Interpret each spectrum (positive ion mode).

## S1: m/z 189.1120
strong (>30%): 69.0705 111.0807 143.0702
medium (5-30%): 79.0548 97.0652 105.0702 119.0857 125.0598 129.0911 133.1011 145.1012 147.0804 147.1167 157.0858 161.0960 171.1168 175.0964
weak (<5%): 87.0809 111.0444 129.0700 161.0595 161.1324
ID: C9H17O4+; most likely C9H16O4 as [M+H]+. No structure assigned. (p = 0.97). RT 6.3 min.
Peaks:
m/z 175.0964 C8H15O4+ loss of CH2
m/z 157.0858 C8H13O3+ loss of CH4O
m/z 143.0702 C7H11O3+ loss of C2H6O
m/z 129.0911 C7H13O2+ loss of C2H4O2
m/z 125.0598 C7H9O2+ loss of C2H8O2
m/z 111.0807 C7H11O+ loss of C2H6O3
m/z 111.0444 C6H7O2+ loss of C3H10O2
m/z 105.0702 C8H9+ loss of CH8O4
m/z 97.0652 C6H9O+ loss of C3H8O3
m/z 87.0809 C5H11O+
m/z 79.0548 C6H7+
m/z 69.0705 C5H9+

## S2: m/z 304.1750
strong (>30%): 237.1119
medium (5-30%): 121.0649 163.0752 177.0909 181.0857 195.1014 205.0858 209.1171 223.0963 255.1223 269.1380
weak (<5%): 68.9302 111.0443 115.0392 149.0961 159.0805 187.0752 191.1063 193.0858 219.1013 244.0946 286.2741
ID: C14H26NO6+; most likely C14H22O6 as [M+NH4]+. No structure assigned. (p = 0.99). RT 5.8 min.
Peaks:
m/z 269.1380 C14H21O5+ loss of H2O + NH3
m/z 255.1223 C13H19O5+ loss of CH7NO
m/z 237.1119 C13H17O4+ loss of CH9NO2
m/z 223.0963 C12H15O4+ loss of C2H11NO2
m/z 209.1171 C12H17O3+ loss of C2H9NO3
m/z 205.0858 C12H13O3+ loss of C2H13NO3
m/z 195.1014 C11H15O3+
m/z 177.0909 C11H13O2+
m/z 163.0752 C10H11O2+
m/z 149.0961 C10H13O+
m/z 121.0649 C8H9O+

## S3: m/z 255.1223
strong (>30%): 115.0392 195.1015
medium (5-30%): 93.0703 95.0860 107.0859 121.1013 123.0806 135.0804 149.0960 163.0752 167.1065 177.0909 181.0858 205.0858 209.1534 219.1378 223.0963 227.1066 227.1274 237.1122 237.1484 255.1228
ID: C13H19O5+; most likely C13H18O5 as [M+H]+. No structure assigned. (p = 0.80). RT 6.3 min.
Peaks:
m/z 255.1228 C13H19O5+ precursor
m/z 237.1122 C13H17O4+ loss of H2O
m/z 227.1274 C12H19O4+ loss of CO
m/z 223.0963 C12H15O4+ loss of CH4O
m/z 205.0858 C12H13O3+ loss of CH6O2
m/z 195.1015 C11H15O3+ loss of C2H4O2
m/z 181.0858 C10H13O3+ loss of C3H6O2
m/z 177.0909 C11H13O2+ loss of C2H6O3
m/z 167.1065 C10H15O2+ loss of C3H4O3
m/z 163.0752 C10H11O2+ loss of C3H8O3
m/z 149.0960 C10H13O+
m/z 135.0804 C9H11O+
m/z 123.0806 C8H11O+
m/z 121.1013 C9H13+
m/z 115.0392 C5H7O3+
m/z 107.0859 C8H11+
m/z 95.0860 C7H11+
m/z 93.0703 C7H9+

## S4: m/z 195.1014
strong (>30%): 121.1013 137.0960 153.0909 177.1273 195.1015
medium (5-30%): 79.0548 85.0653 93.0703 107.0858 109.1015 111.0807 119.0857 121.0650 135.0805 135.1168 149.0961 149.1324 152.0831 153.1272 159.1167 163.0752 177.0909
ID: Ion formula C11H15O3+; adduct and structure open. (p = 1.00). RT 5.9 min.
Peaks:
m/z 195.1015 C11H15O3+ precursor
m/z 177.0909 C11H13O2+ loss of H2O
m/z 163.0752 C10H11O2+ loss of CH4O
m/z 153.0909 C9H13O2+ loss of C2H2O
m/z 152.0831 C9H12O2+•
m/z 149.0961 C10H13O+ loss of CH2O2
m/z 137.0960 C9H13O+ loss of C2H2O2
m/z 135.0805 C9H11O+ loss of C2H4O2
m/z 121.1013 C9H13+ loss of C2H2O3
m/z 121.0650 C8H9O+ loss of C3H6O2
m/z 119.0857 C9H11+ loss of C2H4O3
m/z 111.0807 C7H11O+ loss of C4H4O2
m/z 109.1015 C8H13+ loss of C3H2O3
m/z 107.0858 C8H11+ loss of C3H4O3
m/z 93.0703 C7H9+
m/z 85.0653 C5H9O+
m/z 79.0548 C6H7+

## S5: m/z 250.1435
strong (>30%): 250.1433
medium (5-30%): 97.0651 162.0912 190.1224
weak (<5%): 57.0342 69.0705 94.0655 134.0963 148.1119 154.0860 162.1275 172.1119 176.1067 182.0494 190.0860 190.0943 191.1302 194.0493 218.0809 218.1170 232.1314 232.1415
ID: Ion formula C14H20NO3+; adduct and structure open. (p = 1.00). RT 6.2 min.
Peaks:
m/z 250.1433 C14H20NO3+ precursor
m/z 191.1302 C12H17NO+•
m/z 190.1224 C12H16NO+ loss of C2H4O2
m/z 190.0860 C11H12NO2+ loss of C3H8O
m/z 176.1067 C11H14NO+ loss of C3H6O2
m/z 172.1119 C12H14N+ loss of C2H6O3
m/z 162.1275 C11H16N+ loss of C3H4O3
m/z 162.0912 C10H12NO+ loss of C4H8O2
m/z 148.1119 C10H14N+
m/z 134.0963 C9H12N+
m/z 97.0651 C6H9O+
m/z 94.0655 C6H8N+
m/z 69.0705 C5H9+
m/z 57.0342 C3H5O+

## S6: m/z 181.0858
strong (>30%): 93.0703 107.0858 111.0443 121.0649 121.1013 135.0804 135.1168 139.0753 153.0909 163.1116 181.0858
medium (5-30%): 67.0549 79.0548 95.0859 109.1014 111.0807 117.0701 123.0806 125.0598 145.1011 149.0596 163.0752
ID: Ion formula C10H13O3+; adduct and structure open. (p = 1.00). RT 6.1 min.
Peaks:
m/z 181.0858 C10H13O3+ precursor
m/z 163.0752 C10H11O2+ loss of H2O
m/z 153.0909 C9H13O2+ loss of CO
m/z 149.0596 C9H9O2+ loss of CH4O
m/z 139.0753 C8H11O2+ loss of C2H2O
m/z 135.0804 C9H11O+ loss of CH2O2
m/z 125.0598 C7H9O2+ loss of C3H4O
m/z 123.0806 C8H11O+ loss of C2H2O2
m/z 121.0649 C8H9O+ loss of C2H4O2
m/z 117.0701 C9H9+ loss of CH2O2 + H2O
m/z 111.0807 C7H11O+ loss of C3H2O2
m/z 111.0443 C6H7O2+ loss of C4H6O
m/z 109.1014 C8H13+ loss of C2O3
m/z 107.0858 C8H11+ loss of C2H2O3
m/z 95.0859 C7H11+ loss of C3H2O3
m/z 93.0703 C7H9+ loss of C3H4O3
m/z 79.0548 C6H7+
m/z 67.0549 C5H7+

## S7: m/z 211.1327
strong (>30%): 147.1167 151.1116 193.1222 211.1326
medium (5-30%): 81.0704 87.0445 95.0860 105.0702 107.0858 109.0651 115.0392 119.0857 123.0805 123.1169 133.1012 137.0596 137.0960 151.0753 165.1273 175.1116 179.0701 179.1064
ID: C12H19O3+; most likely C12H18O3 as [M+H]+. No structure assigned. (p = 0.84). RT 6.2 min.
Peaks:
m/z 211.1326 C12H19O3+ precursor
m/z 193.1222 C12H17O2+ loss of H2O
m/z 179.1064 C11H15O2+ loss of CH4O
m/z 175.1116 C12H15O+ loss of 2 H2O
m/z 165.1273 C11H17O+ loss of CH2O2
m/z 151.1116 C10H15O+ loss of C2H4O2
m/z 151.0753 C9H11O2+ loss of C3H8O
m/z 147.1167 C11H15+ loss of CH2O2 + H2O
m/z 137.0960 C9H13O+ loss of C3H6O2
m/z 137.0596 C8H9O2+ loss of C4H10O
m/z 133.1012 C10H13+ loss of C2H6O3
m/z 123.1169 C9H15+ loss of C3H4O3
m/z 123.0805 C8H11O+ loss of C4H8O2
m/z 119.0857 C9H11+ loss of C3H8O3
m/z 115.0392 C5H7O3+ loss of C7H12
m/z 109.0651 C7H9O+
m/z 107.0858 C8H11+
m/z 105.0702 C8H9+
m/z 95.0860 C7H11+
m/z 87.0445 C4H7O2+
m/z 81.0704 C6H9+

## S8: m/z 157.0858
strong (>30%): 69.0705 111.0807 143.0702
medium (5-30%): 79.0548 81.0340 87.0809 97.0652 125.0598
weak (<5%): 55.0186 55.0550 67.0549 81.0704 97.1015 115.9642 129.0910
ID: Ion formula C8H13O3+; adduct and structure open. May be an in-source fragment. (p = 1.00). RT 6.2 min.
Peaks:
m/z 143.0702 C7H11O3+ loss of CH2
m/z 125.0598 C7H9O2+ loss of CH4O
m/z 111.0807 C7H11O+ loss of CH2O2
m/z 97.0652 C6H9O+ loss of C2H4O2
m/z 87.0809 C5H11O+ loss of C3H2O2
m/z 81.0340 C5H5O+ loss of C3H8O2
m/z 79.0548 C6H7+ loss of C2H6O3
m/z 69.0705 C5H9+ loss of C3H4O3

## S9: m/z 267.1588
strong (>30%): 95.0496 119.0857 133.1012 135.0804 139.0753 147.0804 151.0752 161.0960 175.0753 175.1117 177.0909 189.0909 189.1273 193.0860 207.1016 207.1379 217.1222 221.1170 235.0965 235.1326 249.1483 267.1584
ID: Ion formula C15H23O4+; adduct and structure open. (p = 1.00). RT 6.1 min.
Peaks:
m/z 267.1584 C15H23O4+ precursor
m/z 249.1483 C15H21O3+ loss of H2O
m/z 235.1326 C14H19O3+ loss of CH4O
m/z 221.1170 C13H17O3+ loss of C2H6O
m/z 217.1222 C14H17O2+ loss of CH6O2
m/z 207.1379 C13H19O2+ loss of C2H4O2
m/z 207.1016 C12H15O3+ loss of C3H8O
m/z 193.0860 C11H13O3+ loss of C4H10O
m/z 189.1273 C13H17O+ loss of C2H6O3
m/z 189.0909 C12H13O2+ loss of C3H10O2
m/z 177.0909 C11H13O2+ loss of C4H10O2
m/z 175.1117 C12H15O+ loss of C3H8O3
m/z 161.0960 C11H13O+
m/z 151.0752 C9H11O2+
m/z 147.0804 C10H11O+
m/z 139.0753 C8H11O2+
m/z 135.0804 C9H11O+
m/z 133.1012 C10H13+
m/z 119.0857 C9H11+
m/z 95.0496 C6H7O+

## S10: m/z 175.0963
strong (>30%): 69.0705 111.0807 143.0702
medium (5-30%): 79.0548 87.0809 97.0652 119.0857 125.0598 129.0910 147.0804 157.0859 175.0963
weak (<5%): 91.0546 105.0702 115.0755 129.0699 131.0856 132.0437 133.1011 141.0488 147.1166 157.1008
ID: Ion formula C8H15O4+; adduct and structure open. May be an in-source fragment. (p = 1.00). RT 6.2 min.
Peaks:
m/z 175.0963 C8H15O4+ precursor
m/z 157.0859 C8H13O3+ loss of H2O
m/z 143.0702 C7H11O3+ loss of CH4O
m/z 129.0910 C7H13O2+ loss of CH2O2
m/z 125.0598 C7H9O2+ loss of CH6O2
m/z 111.0807 C7H11O+ loss of CH2O2 + H2O
m/z 97.0652 C6H9O+ loss of C2H6O3
m/z 87.0809 C5H11O+ loss of C3H4O3
m/z 79.0548 C6H7+ loss of C2H8O4
m/z 69.0705 C5H9+

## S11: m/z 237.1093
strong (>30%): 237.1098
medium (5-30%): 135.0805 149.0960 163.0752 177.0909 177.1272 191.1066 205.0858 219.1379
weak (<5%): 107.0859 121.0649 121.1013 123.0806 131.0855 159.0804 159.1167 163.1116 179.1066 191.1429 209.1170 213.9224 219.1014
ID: C11H18NaO4+; most likely C11H18O4 as [M+Na]+. No structure assigned. Another ion of the same compound would help confirm this. (p = 0.91). RT 6.0 min.
Peaks:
m/z 237.1098 C11H18NaO4+ precursor
m/z 179.1066 C11H15O2+ loss of H3NaO2
m/z 177.0909 C11H13O2+ loss of H5NaO2
m/z 163.1116 C11H15O+ loss of H3NaO3
m/z 163.0752 C10H11O2+ loss of CH7NaO2
m/z 159.0804 C11H11O+ loss of H7NaO3
m/z 149.0960 C10H13O+ loss of CH5NaO3
m/z 135.0805 C9H11O+
m/z 131.0855 C10H11+
m/z 123.0806 C8H11O+
m/z 121.1013 C9H13+
m/z 121.0649 C8H9O+
m/z 107.0859 C8H11+

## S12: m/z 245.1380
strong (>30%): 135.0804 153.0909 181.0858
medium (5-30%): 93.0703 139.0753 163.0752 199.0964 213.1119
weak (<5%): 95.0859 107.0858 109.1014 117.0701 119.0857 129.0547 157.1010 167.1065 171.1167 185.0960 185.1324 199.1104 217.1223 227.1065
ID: C12H21O5+; most likely C12H20O5 as [M+H]+. No structure assigned. (p = 0.98). RT 6.0 min.
Peaks:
m/z 213.1119 C11H17O4+ loss of CH4O
m/z 199.0964 C10H15O4+ loss of C2H6O
m/z 181.0858 C10H13O3+ loss of C2H8O2
m/z 167.1065 C10H15O2+ loss of C2H6O3
m/z 163.0752 C10H11O2+ loss of C2H10O3
m/z 153.0909 C9H13O2+ loss of C3H8O3
m/z 139.0753 C8H11O2+
m/z 135.0804 C9H11O+
m/z 93.0703 C7H9+

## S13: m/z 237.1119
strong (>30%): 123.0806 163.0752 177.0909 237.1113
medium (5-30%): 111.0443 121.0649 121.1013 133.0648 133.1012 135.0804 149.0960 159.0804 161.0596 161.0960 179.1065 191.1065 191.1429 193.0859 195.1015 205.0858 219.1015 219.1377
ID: Ion formula C13H17O4+; adduct and structure open. (p = 1.00). RT 5.8 min.
Peaks:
m/z 237.1113 C13H17O4+ precursor
m/z 219.1015 C13H15O3+ loss of H2O
m/z 205.0858 C12H13O3+ loss of CH4O
m/z 195.1015 C11H15O3+ loss of C2H2O
m/z 193.0859 C11H13O3+ loss of C2H4O
m/z 191.1065 C12H15O2+ loss of CH2O2
m/z 179.1065 C11H15O2+ loss of C2H2O2
m/z 177.0909 C11H13O2+ loss of C2H4O2
m/z 163.0752 C10H11O2+ loss of C3H6O2
m/z 161.0960 C11H13O+ loss of C2H4O3
m/z 161.0596 C10H9O2+ loss of C3H8O2
m/z 159.0804 C11H11O+ loss of C2H6O3
m/z 149.0960 C10H13O+ loss of C3H4O3
m/z 135.0804 C9H11O+
m/z 133.1012 C10H13+
m/z 133.0648 C9H9O+
m/z 123.0806 C8H11O+
m/z 121.1013 C9H13+
m/z 121.0649 C8H9O+
m/z 111.0443 C6H7O2+

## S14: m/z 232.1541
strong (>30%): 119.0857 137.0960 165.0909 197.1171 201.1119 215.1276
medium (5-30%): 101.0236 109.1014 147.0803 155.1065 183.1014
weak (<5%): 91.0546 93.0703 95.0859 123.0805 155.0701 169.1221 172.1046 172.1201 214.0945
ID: C11H22NO4+; most likely C11H18O4 as [M+NH4]+. No structure assigned. (p = 0.99). RT 6.0 min.
Peaks:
m/z 215.1276 C11H19O4+ loss of NH3
m/z 201.1119 C10H17O4+ loss of CH5N
m/z 197.1171 C11H17O3+ loss of H2O + NH3
m/z 183.1014 C10H15O3+ loss of CH7NO
m/z 165.0909 C10H13O2+ loss of CH9NO2
m/z 155.1065 C9H15O2+ loss of C2H7NO2
m/z 147.0803 C10H11O+ loss of CH11NO3
m/z 137.0960 C9H13O+ loss of C2H9NO3
m/z 119.0857 C9H11+
m/z 109.1014 C8H13+
m/z 101.0236 C4H5O3+
m/z 95.0859 C7H11+

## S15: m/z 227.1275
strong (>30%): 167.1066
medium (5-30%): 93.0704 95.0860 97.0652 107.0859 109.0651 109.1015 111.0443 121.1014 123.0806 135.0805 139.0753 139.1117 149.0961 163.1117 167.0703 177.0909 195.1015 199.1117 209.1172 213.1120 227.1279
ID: C12H19O4+; most likely C12H18O4 as [M+H]+. No structure assigned. (p = 0.76). RT 5.8 min.
Peaks:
m/z 227.1279 C12H19O4+ precursor
m/z 213.1120 C11H17O4+ loss of CH2
m/z 209.1172 C12H17O3+ loss of H2O
m/z 195.1015 C11H15O3+ loss of CH4O
m/z 177.0909 C11H13O2+ loss of CH6O2
m/z 167.1066 C10H15O2+ loss of C2H4O2
m/z 167.0703 C9H11O3+ loss of C3H8O
m/z 163.1117 C11H15O+ loss of CH2O2 + H2O
m/z 149.0961 C10H13O+ loss of C2H6O3
m/z 139.1117 C9H15O+ loss of C3H4O3
m/z 139.0753 C8H11O2+ loss of C4H8O2
m/z 135.0805 C9H11O+ loss of C3H8O3
m/z 123.0806 C8H11O+
m/z 121.1014 C9H13+
m/z 111.0443 C6H7O2+
m/z 109.1015 C8H13+
m/z 109.0651 C7H9O+
m/z 107.0859 C8H11+
m/z 97.0652 C6H9O+
m/z 95.0860 C7H11+
m/z 93.0704 C7H9+

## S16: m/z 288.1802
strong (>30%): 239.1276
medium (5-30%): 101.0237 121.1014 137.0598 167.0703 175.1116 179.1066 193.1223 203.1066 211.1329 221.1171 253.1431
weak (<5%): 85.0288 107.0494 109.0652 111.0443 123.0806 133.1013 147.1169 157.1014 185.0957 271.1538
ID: C14H26NO5+; most likely C14H22O5 as [M+NH4]+. No structure assigned. (p = 0.99). RT 6.1 min.
Peaks:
m/z 271.1538 C14H23O5+ loss of NH3
m/z 253.1431 C14H21O4+ loss of H2O + NH3
m/z 239.1276 C13H19O4+ loss of CH7NO
m/z 221.1171 C13H17O3+ loss of CH9NO2
m/z 211.1329 C12H19O3+ loss of C2H7NO2
m/z 203.1066 C13H15O2+ loss of CH11NO3
m/z 193.1223 C12H17O2+ loss of C2H9NO3
m/z 179.1066 C11H15O2+
m/z 175.1116 C12H15O+
m/z 137.0598 C8H9O2+
m/z 123.0806 C8H11O+
m/z 121.1014 C9H13+
m/z 111.0443 C6H7O2+
m/z 101.0237 C4H5O3+

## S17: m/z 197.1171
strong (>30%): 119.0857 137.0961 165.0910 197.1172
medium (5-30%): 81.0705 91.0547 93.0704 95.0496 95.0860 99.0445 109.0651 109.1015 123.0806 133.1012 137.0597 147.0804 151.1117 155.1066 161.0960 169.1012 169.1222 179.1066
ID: Ion formula C11H17O3+; adduct and structure open. (p = 1.00). RT 5.8 min.
Peaks:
m/z 197.1172 C11H17O3+ precursor
m/z 179.1066 C11H15O2+ loss of H2O
m/z 169.1222 C10H17O2+ loss of CO
m/z 165.0910 C10H13O2+ loss of CH4O
m/z 161.0960 C11H13O+ loss of 2 H2O
m/z 155.1066 C9H15O2+ loss of C2H2O
m/z 151.1117 C10H15O+ loss of CH2O2
m/z 147.0804 C10H11O+ loss of CH6O2
m/z 137.0961 C9H13O+ loss of C2H4O2
m/z 137.0597 C8H9O2+ loss of C3H8O
m/z 133.1012 C10H13+ loss of CH2O2 + H2O
m/z 123.0806 C8H11O+ loss of C3H6O2
m/z 119.0857 C9H11+ loss of C2H6O3
m/z 109.1015 C8H13+ loss of C3H4O3
m/z 109.0651 C7H9O+ loss of C4H8O2
m/z 99.0445 C5H7O2+ loss of C6H10O
m/z 95.0860 C7H11+
m/z 95.0496 C6H7O+
m/z 93.0704 C7H9+
m/z 91.0547 C7H7+
m/z 81.0705 C6H9+

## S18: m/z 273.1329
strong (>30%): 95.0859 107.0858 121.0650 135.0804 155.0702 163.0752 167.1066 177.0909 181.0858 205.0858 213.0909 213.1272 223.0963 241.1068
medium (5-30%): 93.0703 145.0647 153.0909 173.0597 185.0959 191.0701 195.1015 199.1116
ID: C13H21O6+; most likely C13H20O6 as [M+H]+. No structure assigned. (p = 0.97). RT 6.3 min.
Peaks:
m/z 241.1068 C12H17O5+ loss of CH4O
m/z 223.0963 C12H15O4+ loss of CH6O2
m/z 205.0858 C12H13O3+ loss of CH8O3
m/z 195.1015 C11H15O3+ loss of C2H6O3
m/z 191.0701 C11H11O3+ loss of C2H10O3
m/z 181.0858 C10H13O3+ loss of C3H8O3
m/z 177.0909 C11H13O2+ loss of C2H8O4
m/z 173.0597 C11H9O2+
m/z 167.1066 C10H15O2+
m/z 163.0752 C10H11O2+
m/z 155.0702 C8H11O3+
m/z 153.0909 C9H13O2+
m/z 145.0647 C10H9O+
m/z 135.0804 C9H11O+
m/z 121.0650 C8H9O+
m/z 107.0858 C8H11+
m/z 95.0859 C7H11+
m/z 93.0703 C7H9+

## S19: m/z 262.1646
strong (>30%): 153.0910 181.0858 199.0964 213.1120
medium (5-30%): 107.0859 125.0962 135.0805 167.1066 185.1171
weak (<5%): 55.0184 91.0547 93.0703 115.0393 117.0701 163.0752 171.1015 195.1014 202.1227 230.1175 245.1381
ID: C12H24NO5+; most likely C12H20O5 as [M+NH4]+. No structure assigned. (p = 0.99). RT 6.3 min.
Peaks:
m/z 213.1120 C11H17O4+ loss of CH7NO
m/z 199.0964 C10H15O4+ loss of C2H9NO
m/z 185.1171 C10H17O3+ loss of C2H7NO2
m/z 181.0858 C10H13O3+ loss of C2H11NO2
m/z 167.1066 C10H15O2+ loss of C2H9NO3
m/z 153.0910 C9H13O2+
m/z 135.0805 C9H11O+
m/z 125.0962 C8H13O+
m/z 107.0859 C8H11+
Candidates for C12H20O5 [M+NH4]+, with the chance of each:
dimethyl 4-oxodecanedioate, COC(=O)CCCCCC(=O)CCC(=O)OC: 0.42
dimethyl 5-oxodecanedioate, COC(=O)CCCCC(=O)CCCC(=O)OC: 0.04
something else: 0.54

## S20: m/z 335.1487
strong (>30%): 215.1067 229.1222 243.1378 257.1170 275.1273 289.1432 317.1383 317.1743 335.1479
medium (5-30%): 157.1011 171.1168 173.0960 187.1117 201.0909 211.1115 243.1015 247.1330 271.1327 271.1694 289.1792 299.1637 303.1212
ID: Ion formula C18H23O6+; adduct and structure open. (p = 0.99). RT 6.0 min.
Peaks:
m/z 335.1479 C18H23O6+ precursor
m/z 317.1383 C18H21O5+ loss of H2O
m/z 289.1432 C17H21O4+ loss of CH2O2
m/z 271.1327 C17H19O3+ loss of CH2O2 + H2O
m/z 257.1170 C16H17O3+ loss of C2H6O3
m/z 247.1330 C15H19O3+ loss of C3H4O3
m/z 243.1378 C16H19O2+ loss of C2H4O4
m/z 243.1015 C15H15O3+ loss of C3H8O3
m/z 229.1222 C15H17O2+
m/z 215.1067 C14H15O2+
m/z 211.1115 C15H15O+
m/z 201.0909 C13H13O2+
m/z 187.1117 C13H15O+
m/z 173.0960 C12H13O+
m/z 171.1168 C13H15+
m/z 157.1011 C12H13+

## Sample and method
Source given for the study: environmental samples
Acquired on: QExactive+
Preparation in this study: Dried extracts redissolved in 50% aqueous methanol; C18 UHPLC, water/acetonitrile with 0.1% formic acid, 0.4 mL/min gradient; Q Exactive+ positive mode data-dependent MS/MS.
Material: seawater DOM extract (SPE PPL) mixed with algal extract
Treatment: DOM plus low algal extract (5 ug)
Dataset: DOM LCMS Interlab Ring Trial - Lab 9
